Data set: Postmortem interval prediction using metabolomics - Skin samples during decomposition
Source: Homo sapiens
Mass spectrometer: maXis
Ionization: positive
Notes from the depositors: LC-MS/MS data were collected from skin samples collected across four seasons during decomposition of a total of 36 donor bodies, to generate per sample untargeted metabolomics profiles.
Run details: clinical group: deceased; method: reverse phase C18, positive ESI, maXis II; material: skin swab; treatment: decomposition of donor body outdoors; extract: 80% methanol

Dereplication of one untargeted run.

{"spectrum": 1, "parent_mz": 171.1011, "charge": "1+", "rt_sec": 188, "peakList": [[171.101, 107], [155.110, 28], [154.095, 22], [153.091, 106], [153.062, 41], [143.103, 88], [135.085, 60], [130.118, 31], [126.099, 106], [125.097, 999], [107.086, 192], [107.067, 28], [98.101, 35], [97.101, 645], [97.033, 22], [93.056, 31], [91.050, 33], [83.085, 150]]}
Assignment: The ion is C9H15O3+. Estimated probability 0.98.
Annotated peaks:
83.085 C6H11+
97.101 C7H13+
107.086 C8H11+
125.097 C8H13O+
153.091 C9H13O2+
171.101 C9H15O3+ precursor

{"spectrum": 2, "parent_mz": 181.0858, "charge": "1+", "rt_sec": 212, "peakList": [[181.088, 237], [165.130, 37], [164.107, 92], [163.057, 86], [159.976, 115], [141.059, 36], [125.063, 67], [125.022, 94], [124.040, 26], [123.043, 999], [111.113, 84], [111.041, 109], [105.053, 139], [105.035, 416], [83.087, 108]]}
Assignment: Likely formula C10H12O3 ([M+H]+, ion C10H13O3+). Estimated probability 0.92.
Annotated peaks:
105.035 C7H5O+
123.043 C7H7O2+
181.088 C10H13O3+ precursor
Candidates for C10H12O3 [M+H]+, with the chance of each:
8% CCC1OC1c1ccc(=O)oc1C
7% 4-(3,5-dihydroxyphenyl)butan-2-one, CC(=O)CCc1cc(O)cc(O)c1
3% 4-(2,4-dihydroxyphenyl)butan-2-one, CC(=O)CCc1ccc(O)cc1O
82% something else

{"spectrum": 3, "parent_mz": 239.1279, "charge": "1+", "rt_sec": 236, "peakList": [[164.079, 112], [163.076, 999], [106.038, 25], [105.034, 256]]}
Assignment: Likely formula C13H18O4 ([M+H]+, ion C13H19O4+). Class: Benzene and substituted derivatives. Estimated probability 1.00.
Annotated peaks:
105.034 C7H5O+
163.076 C10H11O2+
Candidates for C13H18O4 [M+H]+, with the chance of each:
30% 1-(2-hydroxypropoxy)propan-2-yl benzoate, CC(O)COCC(C)OC(=O)c1ccccc1
12% 3-(3-hydroxypropoxy)propyl benzoate, O=C(OCCCOCCCO)c1ccccc1
6% 2-(2-hydroxypropoxy)propyl benzoate, CC(O)COC(C)COC(=O)c1ccccc1
6% 1-(1-hydroxypropan-2-yloxy)propan-2-yl benzoate, CC(CO)OCC(C)OC(=O)c1ccccc1
3% 2-(1-hydroxypropan-2-yloxy)propyl benzoate, CC(CO)OC(C)COC(=O)c1ccccc1
43% something else

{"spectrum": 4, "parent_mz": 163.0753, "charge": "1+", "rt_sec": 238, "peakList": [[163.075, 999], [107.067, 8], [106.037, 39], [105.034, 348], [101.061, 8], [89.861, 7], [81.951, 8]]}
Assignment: The ion is C10H11O2+. Possibly formed in the source. Estimated probability 1.00.
Annotated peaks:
105.034 C7H5O+
163.075 C10H11O2+ precursor

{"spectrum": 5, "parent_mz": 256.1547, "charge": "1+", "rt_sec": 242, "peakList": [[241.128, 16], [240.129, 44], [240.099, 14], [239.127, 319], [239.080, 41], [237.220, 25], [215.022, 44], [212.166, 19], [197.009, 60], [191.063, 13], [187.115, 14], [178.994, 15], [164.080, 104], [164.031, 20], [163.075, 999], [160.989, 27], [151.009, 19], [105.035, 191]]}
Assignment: Likely formula C13H18O4 ([M+NH4]+, ion C13H22NO4+). Class: Benzene and substituted derivatives. Estimated probability 0.95.
Annotated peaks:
105.035 C7H5O+
163.075 C10H11O2+
239.127 C13H19O4+
Candidates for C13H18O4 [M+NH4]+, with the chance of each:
28% 1-(2-hydroxypropoxy)propan-2-yl benzoate, CC(O)COCC(C)OC(=O)c1ccccc1
9% 1-(1-hydroxypropan-2-yloxy)propan-2-yl benzoate, CC(CO)OCC(C)OC(=O)c1ccccc1
7% 2-(2-hydroxypropoxy)propyl benzoate, CC(O)COC(C)COC(=O)c1ccccc1
3% 2-(1-hydroxypropan-2-yloxy)propyl benzoate, CC(CO)OC(C)COC(=O)c1ccccc1
53% something else

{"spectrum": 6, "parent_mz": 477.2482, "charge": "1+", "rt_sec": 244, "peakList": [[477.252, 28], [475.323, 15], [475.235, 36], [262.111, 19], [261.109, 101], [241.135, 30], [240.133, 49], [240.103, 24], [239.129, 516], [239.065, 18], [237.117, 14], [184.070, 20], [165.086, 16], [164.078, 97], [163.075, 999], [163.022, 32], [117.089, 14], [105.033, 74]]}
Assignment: The ion is C26H37O8+. Class: Benzene and substituted derivatives. Estimated probability 0.99.
Annotated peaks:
105.033 C7H5O+
163.075 C10H11O2+
239.129 C13H19O4+
477.252 C26H37O8+ precursor

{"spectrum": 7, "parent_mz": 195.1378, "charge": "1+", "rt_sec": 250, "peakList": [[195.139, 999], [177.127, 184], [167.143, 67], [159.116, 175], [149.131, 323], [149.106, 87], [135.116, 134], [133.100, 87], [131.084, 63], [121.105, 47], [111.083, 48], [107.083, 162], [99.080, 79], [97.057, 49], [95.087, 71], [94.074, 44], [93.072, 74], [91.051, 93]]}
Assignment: The ion is C12H19O2+. Estimated probability 1.00.
Annotated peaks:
95.087 C7H11+
99.080 C6H11O+
133.100 C10H13+
135.116 C10H15+
149.131 C11H17+
159.116 C12H15+
167.143 C11H19O+
177.127 C12H17O+
195.139 C12H19O2+ precursor

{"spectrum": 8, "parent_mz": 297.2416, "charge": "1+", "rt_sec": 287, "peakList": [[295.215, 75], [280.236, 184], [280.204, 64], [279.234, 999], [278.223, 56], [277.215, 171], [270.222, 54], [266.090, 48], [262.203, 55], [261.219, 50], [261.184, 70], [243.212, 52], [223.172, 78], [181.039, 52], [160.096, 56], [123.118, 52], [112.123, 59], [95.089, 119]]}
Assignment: The ion is C18H33O3+. Estimated probability 0.91.
Annotated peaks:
123.118 C9H15+
223.172 C14H23O2+
243.212 C18H27+
261.219 C18H29O+
279.234 C18H31O2+
